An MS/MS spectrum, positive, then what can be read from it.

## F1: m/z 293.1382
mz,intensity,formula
81.0702,14,C6H9+
105.0700,8,C8H9+ (C8H12O5 lost)
119.0857,9,C9H11+ (C7H10O5 lost)
133.1014,8,C10H13+ (C6H8O5 lost)
145.1015,9,C11H13+ (C5H8O5 lost)
159.1170,10,C12H15+ (C4H6O5 lost)
179.0702,8,C10H11O3+ (C6H10O2 lost)
187.1119,9,C13H15O+ (C3H6O4 lost)
189.0912,14,C12H13O2+ (C4H8O3 lost)
195.0652,9,C10H11O4+ (C6H10O lost)
205.0868,9,C12H13O3+ (C4H8O2 lost)
219.1020,27,C13H15O3+ (C3H6O2 lost)
229.1225,10,C15H17O2+ (CH2O2 + H2O lost)
229.1591,10,
233.1166,12,C14H17O3+ (C2H4O2 lost)
233.1540,8,
247.1325,15,C15H19O3+ (CH2O2 lost)
247.1694,11,
257.1173,9,C16H17O3+ (2 H2O lost)
275.1302,11,
275.1631,15,
293.1382,100,C16H21O5+ precursor
-> Composition C16H21O5+; not identified further. (p = 1.00). Eluted at 7.8 min.

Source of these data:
Source given for the study: environmental samples
Acquired on: Q Exactive
This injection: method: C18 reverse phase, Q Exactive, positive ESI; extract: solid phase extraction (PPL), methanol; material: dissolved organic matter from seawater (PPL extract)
Data set: Lab ETNP 2017 and 2018
Repository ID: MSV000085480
